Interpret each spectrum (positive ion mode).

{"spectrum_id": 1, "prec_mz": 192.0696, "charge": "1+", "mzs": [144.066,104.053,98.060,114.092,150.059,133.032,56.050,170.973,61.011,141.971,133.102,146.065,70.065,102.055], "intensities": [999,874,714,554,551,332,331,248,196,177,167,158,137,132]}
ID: Level 3: C7H13NO3S | [M+H]+ | N-acetyl-dl-methionine or isomer | O=C(O)C(CCSC)NC(C)=O Could also be CCCC(=O)NC(CS)C(=O)O. RT 1.1 min.
Peaks: m/z 56.050 C3H6N+ loss of C4H8O3S; m/z 61.011 C2H5S+ loss of C5H9NO3; m/z 98.060 C5H8NO+ loss of C2H6O2S; m/z 102.055 C4H8NO2+ loss of C3H6OS; m/z 104.053 C4H10NS+ loss of C3H4O3; m/z 114.092 C6H12NO+ loss of CH2O2S; m/z 133.032 C5H9O2S+ loss of C2H5NO; m/z 144.066 C6H10NO3+ loss of CH4S; m/z 150.059 C5H12NO2S+ loss of C2H2O

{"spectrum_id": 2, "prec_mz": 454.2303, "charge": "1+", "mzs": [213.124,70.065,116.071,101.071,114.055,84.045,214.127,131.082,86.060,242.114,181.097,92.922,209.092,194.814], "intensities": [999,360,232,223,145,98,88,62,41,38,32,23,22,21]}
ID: Composition C20H32N5O7+; not identified further. Estimated probability 0.98. RT 1.6 min.
Peaks: m/z 70.065 C4H8N+; m/z 84.045 C4H6NO+; m/z 86.060 C4H8NO+; m/z 101.071 C4H9N2O+; m/z 114.055 C5H8NO2+; m/z 116.071 C5H10NO2+; m/z 131.082 C5H11N2O2+; m/z 213.124 C10H17N2O3+

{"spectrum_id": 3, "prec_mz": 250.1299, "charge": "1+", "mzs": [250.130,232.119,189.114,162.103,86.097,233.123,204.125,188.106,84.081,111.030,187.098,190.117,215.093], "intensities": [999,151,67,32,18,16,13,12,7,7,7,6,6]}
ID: Likely formula C11H15N5O2 ([M+H]+, ion C11H16N5O2+). Estimated probability 0.87. RT 1.7 min.
Peaks: m/z 84.081 C5H10N+ loss of C6H6N4O2; m/z 86.097 C5H12N+ loss of C6H4N4O2; m/z 162.103 C9H12N3+ loss of C2H4N2O2; m/z 187.098 C10H11N4+ loss of CH5NO2; m/z 189.114 C10H13N4+ loss of CH3NO2; m/z 204.125 C10H14N5+ loss of CH2O2; m/z 232.119 C11H14N5O+ loss of H2O; m/z 250.130 precursor

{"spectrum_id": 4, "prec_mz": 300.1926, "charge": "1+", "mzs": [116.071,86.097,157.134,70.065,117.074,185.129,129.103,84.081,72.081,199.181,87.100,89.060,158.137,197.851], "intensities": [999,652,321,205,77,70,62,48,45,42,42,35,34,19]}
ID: Likely formula C14H25N3O4 ([M+H]+, ion C14H26N3O4+). Estimated probability 0.98. RT 1.7 min.
Peaks: m/z 70.065 C4H8N+; m/z 72.081 C4H10N+; m/z 84.081 C5H10N+; m/z 86.097 C5H12N+; m/z 116.071 C5H10NO2+ loss of C9H16N2O2; m/z 129.103 C6H13N2O+ loss of C8H13NO3; m/z 157.134 C8H17N2O+ loss of C6H9NO3; m/z 185.129 C9H17N2O2+ loss of C5H9NO2; m/z 199.181 C11H23N2O+ loss of C3H3NO3
Chance of each structure for C14H25N3O4 [M+H]+: 0.11 Ala-Ile-Pro, CCC(C)C(NC(=O)C(C)N)C(=O)N1CCCC1C(=O)O; 0.09 Ala-Leu-Pro, CC(C)CC(NC(=O)C(C)N)C(=O)N1CCCC1C(=O)O; 0.80 something else

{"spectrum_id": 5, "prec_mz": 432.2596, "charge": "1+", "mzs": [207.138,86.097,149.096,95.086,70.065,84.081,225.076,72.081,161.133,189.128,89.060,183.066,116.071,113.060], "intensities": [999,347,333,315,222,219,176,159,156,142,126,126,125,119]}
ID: Composition C21H38NO8+; not identified further. Estimated probability 0.93. RT 2.4 min.
Peaks: m/z 89.060 C4H9O2+; m/z 95.086 C7H11+; m/z 113.060 C6H9O2+; m/z 149.096 C10H13O+; m/z 161.133 C12H17+; m/z 183.066 C9H11O4+; m/z 189.128 C13H17O+; m/z 207.138 C13H19O2+; m/z 225.076 C11H13O5+

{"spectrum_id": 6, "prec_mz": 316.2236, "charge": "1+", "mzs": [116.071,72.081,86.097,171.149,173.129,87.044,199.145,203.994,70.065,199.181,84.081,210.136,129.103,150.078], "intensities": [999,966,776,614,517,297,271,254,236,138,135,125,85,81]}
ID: Likely formula C15H29N3O4 ([M+H]+, ion C15H30N3O4+). Estimated probability 0.94. RT 1.9 min.
Peaks: m/z 70.065 C4H8N+; m/z 72.081 C4H10N+; m/z 84.081 C5H10N+; m/z 86.097 C5H12N+; m/z 87.044 C4H7O2+; m/z 116.071 C5H10NO2+; m/z 129.103 C6H13N2O+ loss of C9H17NO3; m/z 171.149 C9H19N2O+ loss of C6H11NO3; m/z 173.129 C8H17N2O2+ loss of C7H13NO2; m/z 199.145 C10H19N2O2+ loss of C5H11NO2; m/z 199.181 C11H23N2O+ loss of C4H7NO3; m/z 210.136 C11H18N2O2+•

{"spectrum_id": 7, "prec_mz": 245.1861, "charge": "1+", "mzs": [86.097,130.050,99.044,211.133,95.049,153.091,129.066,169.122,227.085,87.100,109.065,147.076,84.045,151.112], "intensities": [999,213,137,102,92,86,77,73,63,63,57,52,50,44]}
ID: Likely formula C12H24N2O3 ([M+H]+, ion C12H25N2O3+). Class: Carboxylic acids and derivatives. Estimated probability 1.00. RT 2.4 min.
Peaks: m/z 84.045 C4H6NO+ loss of C8H19NO2; m/z 86.097 C5H12N+ loss of C7H13NO3; m/z 95.049 C6H7O+ loss of C6H18N2O2; m/z 99.044 C5H7O2+ loss of C7H18N2O; m/z 109.065 C7H9O+ loss of C5H16N2O2; m/z 129.066 C5H9N2O2+ loss of C7H16O; m/z 130.050 C5H8NO3+ loss of C7H17N; m/z 147.076 C5H11N2O3+ loss of C7H14; m/z 151.112 C10H15O+ loss of C2H10N2O2; m/z 153.091 C9H13O2+ loss of C3H12N2O; m/z 169.122 C10H17O2+ loss of C2H8N2O
Chance of each structure for C12H24N2O3 [M+H]+: 0.17 Leucylleucine, CC(C)CC(N)C(=O)NC(CC(C)C)C(=O)O; 0.07 H-Leu-Ile-OH, CCC(C)C(NC(=O)C(N)CC(C)C)C(=O)O; 0.04 2-(6-aminohexanoylamino)-4-methylpentanoic acid, CC(C)CC(NC(=O)CCCCCN)C(=O)O; 0.03 Isoleucylisoleucine, CCC(C)C(N)C(=O)NC(C(=O)O)C(C)CC; 0.69 something else

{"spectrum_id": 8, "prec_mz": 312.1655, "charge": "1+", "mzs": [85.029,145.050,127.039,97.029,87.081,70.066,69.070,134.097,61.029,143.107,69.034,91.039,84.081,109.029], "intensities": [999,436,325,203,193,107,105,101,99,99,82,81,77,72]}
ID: Likely formula C12H22O8 ([M+NH4]+, ion C12H26NO8+). Estimated probability 0.94. RT 1.7 min.
Peaks: m/z 61.029 C2H5O2+; m/z 69.034 C4H5O+; m/z 69.070 C5H9+; m/z 85.029 C4H5O2+; m/z 87.081 C5H11O+; m/z 91.039 C3H7O3+; m/z 97.029 C5H5O2+; m/z 109.029 C6H5O2+; m/z 127.039 C6H7O3+ loss of C6H19NO5; m/z 143.107 C8H15O2+ loss of C4H11NO6; m/z 145.050 C6H9O4+ loss of C6H17NO4

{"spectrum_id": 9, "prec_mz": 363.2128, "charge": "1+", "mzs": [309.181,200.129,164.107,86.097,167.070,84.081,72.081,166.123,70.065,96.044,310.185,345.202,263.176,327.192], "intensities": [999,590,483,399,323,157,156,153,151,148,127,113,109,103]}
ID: Likely formula C16H30N2O7 ([M+H]+, ion C16H31N2O7+). Estimated probability 0.96. RT 0.9 min.
Peaks: m/z 70.065 C4H8N+; m/z 72.081 C4H10N+; m/z 84.081 C5H10N+; m/z 86.097 C5H12N+; m/z 96.044 C5H6NO+; m/z 164.107 C10H14NO+ loss of C6H17NO6; m/z 166.123 C10H16NO+ loss of C6H15NO6; m/z 167.070 C9H11O3+ loss of C7H20N2O4; m/z 200.129 C10H18NO3+ loss of C6H13NO4; m/z 263.176 C15H23N2O2+ loss of CH8O5; m/z 309.181 C16H25N2O4+ loss of 3 H2O; m/z 327.192 C16H27N2O5+ loss of 2 H2O; m/z 345.202 C16H29N2O6+ loss of H2O

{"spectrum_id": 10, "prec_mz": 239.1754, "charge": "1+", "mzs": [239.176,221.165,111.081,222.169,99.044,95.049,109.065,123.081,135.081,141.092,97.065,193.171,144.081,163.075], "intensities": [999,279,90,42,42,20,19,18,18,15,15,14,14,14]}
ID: Likely formula C13H22N2O2 ([M+H]+, ion C13H23N2O2+). Estimated probability 0.73. RT 2.5 min.
Peaks: m/z 95.049 C6H7O+ loss of C7H16N2O; m/z 97.065 C6H9O+ loss of C7H14N2O; m/z 99.044 C5H7O2+ loss of C8H16N2; m/z 109.065 C7H9O+ loss of C6H14N2O; m/z 111.081 C7H11O+ loss of C6H12N2O; m/z 123.081 C8H11O+ loss of C5H12N2O; m/z 135.081 C9H11O+ loss of C4H12N2O; m/z 141.092 C8H13O2+ loss of C5H10N2; m/z 144.081 C10H10N+ loss of C3H13NO2; m/z 193.171 C12H21N2+ loss of CH2O2; m/z 221.165 C13H21N2O+ loss of H2O; m/z 239.176 precursor

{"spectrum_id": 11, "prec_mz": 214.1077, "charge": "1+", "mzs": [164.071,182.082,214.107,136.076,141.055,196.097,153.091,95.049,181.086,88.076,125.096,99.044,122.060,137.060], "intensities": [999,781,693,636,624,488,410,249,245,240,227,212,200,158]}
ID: Composition C10H16NO4+; not identified further. Estimated probability 1.00. RT 1.8 min.
Peaks: m/z 88.076 C4H10NO+ loss of C6H6O3; m/z 95.049 C6H7O+ loss of C4H9NO3; m/z 99.044 C5H7O2+ loss of C5H9NO2; m/z 122.060 C7H8NO+ loss of C3H8O3; m/z 125.096 C8H13O+ loss of C2H3NO3; m/z 136.076 C8H10NO+ loss of C2H6O3; m/z 137.060 C8H9O2+ loss of C2H7NO2; m/z 141.055 C7H9O3+ loss of C3H7NO; m/z 153.091 C9H13O2+ loss of CH3NO2; m/z 164.071 C9H10NO2+ loss of CH6O2; m/z 182.082 C9H12NO3+ loss of CH4O; m/z 196.097 C10H14NO3+ loss of H2O; m/z 214.107 precursor

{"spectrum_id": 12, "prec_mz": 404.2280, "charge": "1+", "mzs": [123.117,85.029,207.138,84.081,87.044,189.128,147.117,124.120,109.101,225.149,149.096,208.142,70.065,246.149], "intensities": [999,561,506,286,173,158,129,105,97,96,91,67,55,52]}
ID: Composition C19H34NO8+; not identified further. Estimated probability 0.99. RT 2.3 min.
Peaks: m/z 85.029 C4H5O2+; m/z 87.044 C4H7O2+; m/z 109.101 C8H13+; m/z 123.117 C9H15+; m/z 147.117 C11H15+; m/z 149.096 C10H13O+; m/z 189.128 C13H17O+; m/z 207.138 C13H19O2+ loss of C6H15NO6; m/z 225.149 C13H21O3+ loss of C6H13NO5

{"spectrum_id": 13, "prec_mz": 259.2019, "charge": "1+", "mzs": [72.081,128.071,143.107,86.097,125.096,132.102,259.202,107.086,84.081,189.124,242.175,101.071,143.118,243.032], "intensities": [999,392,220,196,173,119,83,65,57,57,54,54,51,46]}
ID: Likely formula C13H26N2O3 ([M+H]+, ion C13H27N2O3+). Estimated probability 0.97. RT 0.9 min.
Peaks: m/z 72.081 C4H10N+ loss of C9H17NO3; m/z 84.081 C5H10N+ loss of C8H17NO3; m/z 86.097 C5H12N+ loss of C8H15NO3; m/z 101.071 C4H9N2O+ loss of C9H18O2; m/z 107.086 C8H11+ loss of C5H16N2O3; m/z 125.096 C8H13O+ loss of C5H14N2O2; m/z 128.071 C6H10NO2+ loss of C7H17NO; m/z 132.102 C6H14NO2+ loss of C7H13NO; m/z 143.107 C8H15O2+ loss of C5H12N2O; m/z 143.118 C7H15N2O+ loss of C6H12O2; m/z 189.124 C8H17N2O3+ loss of C5H10; m/z 242.175 C13H24NO3+ loss of NH3; m/z 259.202 precursor
Chance of each structure for C13H26N2O3 [M+H]+: 0.15 NCCCCNC(=O)CCCCCCCC(=O)O (in silico); 0.85 something else

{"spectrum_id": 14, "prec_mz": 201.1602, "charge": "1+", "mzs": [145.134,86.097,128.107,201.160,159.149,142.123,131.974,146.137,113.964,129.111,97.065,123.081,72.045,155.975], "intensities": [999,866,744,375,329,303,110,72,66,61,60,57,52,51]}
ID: C10H20N2O2, [M+H]+: CCC(=O)NCCCCCNC(C)=O or an isomer (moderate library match). RT 1.3 min.
Peaks: m/z 72.045 C3H6NO+ loss of C7H15NO; m/z 86.097 C5H12N+ loss of C5H9NO2; m/z 128.107 C7H14NO+ loss of C3H7NO; m/z 142.123 C8H16NO+ loss of C2H5NO; m/z 145.134 C7H17N2O+ loss of C3H4O; m/z 159.149 C8H19N2O+ loss of C2H2O; m/z 201.160 precursor

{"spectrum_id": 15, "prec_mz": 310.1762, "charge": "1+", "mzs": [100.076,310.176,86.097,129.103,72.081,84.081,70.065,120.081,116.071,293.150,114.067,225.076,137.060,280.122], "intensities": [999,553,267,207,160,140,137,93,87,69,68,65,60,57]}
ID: Tentative composition C15H24N3O4+. Estimated probability 0.63. RT 2.2 min.
Peaks: m/z 70.065 C4H8N+; m/z 72.081 C4H10N+; m/z 84.081 C5H10N+; m/z 86.097 C5H12N+; m/z 100.076 C5H10NO+; m/z 114.067 C4H8N3O+ loss of C11H16O3; m/z 116.071 C5H10NO2+ loss of C10H14N2O2; m/z 120.081 C8H10N+ loss of C7H14N2O4; m/z 129.103 C6H13N2O+ loss of C9H11NO3; m/z 137.060 C8H9O2+ loss of C7H15N3O2; m/z 293.150 C15H21N2O4+ loss of NH3; m/z 310.176 precursor

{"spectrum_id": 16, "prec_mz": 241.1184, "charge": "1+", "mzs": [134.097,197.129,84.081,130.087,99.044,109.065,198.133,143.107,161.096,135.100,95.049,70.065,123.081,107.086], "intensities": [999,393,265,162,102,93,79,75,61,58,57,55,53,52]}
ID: Composition C11H17N2O4+; not identified further. Estimated probability 0.99. RT 1.7 min.
Peaks: m/z 70.065 C4H8N+ loss of C7H9NO4; m/z 84.081 C5H10N+ loss of C6H7NO4; m/z 95.049 C6H7O+ loss of C5H10N2O3; m/z 99.044 C5H7O2+ loss of C6H10N2O2; m/z 107.086 C8H11+ loss of C3H6N2O4; m/z 109.065 C7H9O+ loss of C4H8N2O3; m/z 123.081 C8H11O+ loss of C3H6N2O3; m/z 130.087 C6H12NO2+ loss of C5H5NO2; m/z 134.097 C9H12N+ loss of C2H5NO4; m/z 143.107 C8H15O2+ loss of C3H2N2O2; m/z 197.129 C10H17N2O2+ loss of CO2

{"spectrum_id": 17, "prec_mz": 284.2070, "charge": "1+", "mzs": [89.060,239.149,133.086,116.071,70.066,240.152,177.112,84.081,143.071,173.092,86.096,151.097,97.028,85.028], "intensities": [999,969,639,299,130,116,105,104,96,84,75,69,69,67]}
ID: Composition C12H30NO6+; not identified further. Estimated probability 0.98. RT 1.0 min.
Peaks: m/z 85.028 C4H5O2+ loss of C8H25NO4; m/z 89.060 C4H9O2+ loss of C8H21NO4; m/z 97.028 C5H5O2+ loss of C7H25NO4; m/z 133.086 C6H13O3+ loss of C6H17NO3; m/z 143.071 C7H11O3+ loss of C5H19NO3; m/z 151.097 C6H15O4+ loss of C6H15NO2; m/z 239.149 C10H23O6+ loss of C2H7N

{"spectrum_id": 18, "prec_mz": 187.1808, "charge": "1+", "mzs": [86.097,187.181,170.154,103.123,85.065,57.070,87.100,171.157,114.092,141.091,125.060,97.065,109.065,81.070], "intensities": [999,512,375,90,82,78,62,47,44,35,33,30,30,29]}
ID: Likely formula C10H22N2O ([M+H]+, ion C10H23N2O+). Estimated probability 0.97. RT 0.9 min.
Peaks: m/z 57.070 C4H9+ loss of C6H14N2O; m/z 85.065 C5H9O+ loss of C5H14N2; m/z 86.097 C5H12N+ loss of C5H11NO; m/z 103.123 C5H15N2+ loss of C5H8O; m/z 114.092 C6H12NO+ loss of C4H11N; m/z 170.154 C10H20NO+ loss of NH3; m/z 187.181 precursor
Chance of each structure for C10H22N2O [M+H]+: 0.06 C5:0 Cadaverine, CCCCC(=O)NCCCCCN (in silico); 0.05 N-(5-aminopentyl)-3-methylbutanamide, CC(C)CC(=O)NCCCCCN (in silico); 0.89 something else

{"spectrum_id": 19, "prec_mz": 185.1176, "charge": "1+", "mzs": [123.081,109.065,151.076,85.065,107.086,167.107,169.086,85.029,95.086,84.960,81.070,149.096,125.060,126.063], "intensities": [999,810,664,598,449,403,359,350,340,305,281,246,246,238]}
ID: Likely formula C10H16O3 ([M+H]+, ion C10H17O3+). Estimated probability 0.95. RT 1.8 min.
Peaks: m/z 81.070 C6H9+ loss of C4H8O3; m/z 85.029 C4H5O2+ loss of C6H12O; m/z 85.065 C5H9O+ loss of C5H8O2; m/z 95.086 C7H11+ loss of C3H6O3; m/z 107.086 C8H11+ loss of C2H6O3; m/z 109.065 C7H9O+ loss of C3H8O2; m/z 123.081 C8H11O+ loss of C2H6O2; m/z 125.060 C7H9O2+ loss of C3H8O; m/z 149.096 C10H13O+ loss of 2 H2O; m/z 151.076 C9H11O2+ loss of CH6O; m/z 167.107 C10H15O2+ loss of H2O; m/z 169.086 C9H13O3+ loss of CH4

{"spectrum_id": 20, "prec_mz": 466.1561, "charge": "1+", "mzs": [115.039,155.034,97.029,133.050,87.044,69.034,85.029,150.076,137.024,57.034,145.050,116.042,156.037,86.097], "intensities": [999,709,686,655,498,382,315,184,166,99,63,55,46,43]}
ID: Composition C18H28NO13+; not identified further. Estimated probability 1.00. RT 1.0 min.
Peaks: m/z 57.034 C3H5O+; m/z 69.034 C4H5O+; m/z 85.029 C4H5O2+; m/z 87.044 C4H7O2+; m/z 97.029 C5H5O2+; m/z 115.039 C5H7O3+; m/z 133.050 C5H9O4+; m/z 137.024 C7H5O3+; m/z 145.050 C6H9O4+; m/z 150.076 C5H12NO4+; m/z 155.034 C7H7O4+

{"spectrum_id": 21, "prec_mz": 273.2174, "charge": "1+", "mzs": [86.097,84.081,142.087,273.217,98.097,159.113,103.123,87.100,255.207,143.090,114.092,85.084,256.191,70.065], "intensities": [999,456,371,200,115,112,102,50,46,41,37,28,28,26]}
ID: Likely formula C14H28N2O3 ([M+H]+, ion C14H29N2O3+). Estimated probability 0.89. RT 1.2 min.
Peaks: m/z 84.081 C5H10N+ loss of C9H19NO3; m/z 86.097 C5H12N+ loss of C9H17NO3; m/z 98.097 C6H12N+ loss of C8H17NO3; m/z 103.123 C5H15N2+ loss of C9H14O3; m/z 142.087 C7H12NO2+ loss of C7H17NO; m/z 159.113 C7H15N2O2+ loss of C7H14O; m/z 255.207 C14H27N2O2+ loss of H2O; m/z 273.217 precursor

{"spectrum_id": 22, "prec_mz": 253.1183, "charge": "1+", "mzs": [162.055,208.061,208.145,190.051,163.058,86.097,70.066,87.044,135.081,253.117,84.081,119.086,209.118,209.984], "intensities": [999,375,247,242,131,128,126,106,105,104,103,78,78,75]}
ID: Composition C12H17N2O4+; not identified further. Estimated probability 0.99. RT 2.0 min.
Peaks: m/z 70.066 C4H8N+ loss of C8H9NO4; m/z 84.081 C5H10N+ loss of C7H7NO4; m/z 86.097 C5H12N+ loss of C7H5NO4; m/z 87.044 C4H7O2+ loss of C8H10N2O2; m/z 119.086 C9H11+ loss of C3H6N2O4; m/z 135.081 C9H11O+ loss of C3H6N2O3; m/z 162.055 C9H8NO2+ loss of C3H9NO2; m/z 190.051 C10H8NO3+ loss of C2H9NO; m/z 208.061 C10H10NO4+ loss of C2H7N; m/z 253.117 precursor

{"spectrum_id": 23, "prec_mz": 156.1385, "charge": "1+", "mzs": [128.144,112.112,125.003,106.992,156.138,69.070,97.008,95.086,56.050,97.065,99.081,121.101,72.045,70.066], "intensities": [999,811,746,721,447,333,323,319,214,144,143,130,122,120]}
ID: Composition C9H18NO+; not identified further. Estimated probability 0.97. RT 2.1 min.
Peaks: m/z 56.050 C3H6N+ loss of C6H12O; m/z 69.070 C5H9+ loss of C4H9NO; m/z 70.066 C4H8N+ loss of C5H10O; m/z 72.045 C3H6NO+ loss of C6H12; m/z 95.086 C7H11+ loss of C2H7NO; m/z 97.065 C6H9O+ loss of C3H9N; m/z 99.081 C6H11O+ loss of C3H7N; m/z 112.112 C7H14N+ loss of C2H4O; m/z 121.101 C9H13+ loss of H2O + NH3; m/z 128.144 C8H18N+ loss of CO; m/z 156.138 precursor

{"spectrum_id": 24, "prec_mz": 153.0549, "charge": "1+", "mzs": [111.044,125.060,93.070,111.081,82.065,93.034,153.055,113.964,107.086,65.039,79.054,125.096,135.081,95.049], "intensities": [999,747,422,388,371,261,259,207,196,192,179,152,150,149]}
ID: Composition C8H9O3+; not identified further. Estimated probability 1.00. RT 2.5 min.
Peaks: m/z 65.039 C5H5+ loss of C3H4O3; m/z 79.054 C6H7+ loss of C2H2O3; m/z 93.034 C6H5O+ loss of C2H4O2; m/z 95.049 C6H7O+ loss of C2H2O2; m/z 111.044 C6H7O2+ loss of C2H2O; m/z 125.060 C7H9O2+ loss of CO; m/z 153.055 precursor

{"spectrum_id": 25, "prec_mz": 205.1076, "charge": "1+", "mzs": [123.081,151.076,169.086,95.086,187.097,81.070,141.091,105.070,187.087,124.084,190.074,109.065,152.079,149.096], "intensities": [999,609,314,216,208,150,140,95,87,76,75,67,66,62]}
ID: Likely formula C9H16O5 ([M+H]+, ion C9H17O5+). Estimated probability 0.96. RT 1.7 min.
Peaks: m/z 81.070 C6H9+ loss of C3H8O5; m/z 95.086 C7H11+ loss of C2H6O5; m/z 105.070 C8H9+ loss of CH8O5; m/z 109.065 C7H9O+ loss of C2H8O4; m/z 123.081 C8H11O+ loss of CH6O4; m/z 141.091 C8H13O2+ loss of CH2O2 + H2O; m/z 151.076 C9H11O2+ loss of 3 H2O; m/z 169.086 C9H13O3+ loss of 2 H2O; m/z 187.097 C9H15O4+ loss of H2O

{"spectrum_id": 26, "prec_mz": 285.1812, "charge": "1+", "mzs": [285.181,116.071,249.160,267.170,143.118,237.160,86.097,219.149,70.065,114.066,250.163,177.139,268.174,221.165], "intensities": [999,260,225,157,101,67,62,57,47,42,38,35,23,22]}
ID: Tentative composition C14H25N2O4+. Estimated probability 0.82. RT 2.1 min.
Peaks: m/z 70.065 C4H8N+; m/z 86.097 C5H12N+ loss of C9H13NO4; m/z 116.071 C5H10NO2+ loss of C9H15NO2; m/z 143.118 C7H15N2O+ loss of C7H10O3; m/z 177.139 C11H17N2+ loss of C3H8O4; m/z 219.149 C13H19N2O+ loss of CH6O3; m/z 221.165 C13H21N2O+ loss of CH2O2 + H2O; m/z 237.160 C13H21N2O2+ loss of CH4O2; m/z 249.160 C14H21N2O2+ loss of 2 H2O; m/z 267.170 C14H23N2O3+ loss of H2O; m/z 285.181 precursor

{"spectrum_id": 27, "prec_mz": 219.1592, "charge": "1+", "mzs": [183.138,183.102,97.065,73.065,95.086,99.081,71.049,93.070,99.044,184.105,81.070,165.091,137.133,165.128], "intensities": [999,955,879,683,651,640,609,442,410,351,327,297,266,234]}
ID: Likely formula C11H22O4 ([M+H]+, ion C11H23O4+). Estimated probability 0.95. RT 2.3 min.
Peaks: m/z 71.049 C4H7O+ loss of C7H16O3; m/z 73.065 C4H9O+ loss of C7H14O3; m/z 81.070 C6H9+ loss of C5H14O4; m/z 93.070 C7H9+ loss of C4H14O4; m/z 95.086 C7H11+ loss of C4H12O4; m/z 97.065 C6H9O+ loss of C5H14O3; m/z 99.044 C5H7O2+ loss of C6H16O2; m/z 99.081 C6H11O+ loss of C5H12O3; m/z 137.133 C10H17+ loss of CH6O4; m/z 165.128 C11H17O+ loss of 3 H2O; m/z 183.138 C11H19O2+ loss of 2 H2O

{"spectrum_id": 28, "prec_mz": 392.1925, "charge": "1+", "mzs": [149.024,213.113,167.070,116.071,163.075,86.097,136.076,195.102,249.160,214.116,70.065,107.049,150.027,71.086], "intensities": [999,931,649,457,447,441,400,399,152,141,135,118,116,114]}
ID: Composition C17H30NO9+; not identified further. Estimated probability 0.98. RT 2.2 min.
Peaks: m/z 71.086 C5H11+; m/z 107.049 C7H7O+; m/z 149.024 C8H5O3+; m/z 163.075 C10H11O2+; m/z 167.070 C9H11O3+; m/z 195.102 C11H15O3+ loss of C6H15NO6; m/z 213.113 C11H17O4+ loss of C6H13NO5

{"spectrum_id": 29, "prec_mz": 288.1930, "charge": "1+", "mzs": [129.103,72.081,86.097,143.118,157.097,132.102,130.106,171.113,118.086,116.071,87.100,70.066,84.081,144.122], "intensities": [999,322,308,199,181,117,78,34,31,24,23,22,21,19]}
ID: Level 3: related to the [M+H]+ ion of ValylIsoleucine, CCC(C)C(NC(=O)C(N)C(C)C)C(=O)O, with +C2H3NO (+57.0215 Da). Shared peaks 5, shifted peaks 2. Ion C13H26N3O4+, neutral C13H25N3O4. The formula is firmer than the structure. RT 2.1 min.
Peaks: m/z 70.066 C4H8N+; m/z 72.081 C4H10N+; m/z 84.081 C5H10N+; m/z 86.097 C5H12N+; m/z 116.071 C5H10NO2+ loss of C8H16N2O2; m/z 129.103 C6H13N2O+ loss of C7H13NO3; m/z 132.102 C6H14NO2+ loss of C7H12N2O2; m/z 143.118 C7H15N2O+ loss of C6H11NO3

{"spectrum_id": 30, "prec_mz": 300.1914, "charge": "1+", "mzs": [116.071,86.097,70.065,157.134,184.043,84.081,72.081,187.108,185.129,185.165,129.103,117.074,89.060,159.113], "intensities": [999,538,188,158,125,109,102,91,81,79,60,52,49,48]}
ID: Likely formula C14H25N3O4 ([M+H]+, ion C14H26N3O4+). Estimated probability 0.95. RT 1.0 min.
Peaks: m/z 70.065 C4H8N+; m/z 72.081 C4H10N+; m/z 84.081 C5H10N+; m/z 86.097 C5H12N+; m/z 116.071 C5H10NO2+ loss of C9H16N2O2; m/z 129.103 C6H13N2O+ loss of C8H13NO3; m/z 157.134 C8H17N2O+ loss of C6H9NO3; m/z 159.113 C7H15N2O2+ loss of C7H11NO2; m/z 185.129 C9H17N2O2+ loss of C5H9NO2; m/z 185.165 C10H21N2O+ loss of C4H5NO3; m/z 187.108 C8H15N2O3+ loss of C6H11NO
Chance of each structure for C14H25N3O4 [M+H]+: 0.50 Ala-Ile-Pro, CCC(C)C(NC(=O)C(C)N)C(=O)N1CCCC1C(=O)O; 0.04 Ala-Leu-Pro, CC(C)CC(NC(=O)C(C)N)C(=O)N1CCCC1C(=O)O; 0.03 Leu-Ala-Pro, CC(C)CC(N)C(=O)NC(C)C(=O)N1CCCC1C(=O)O; 0.43 something else
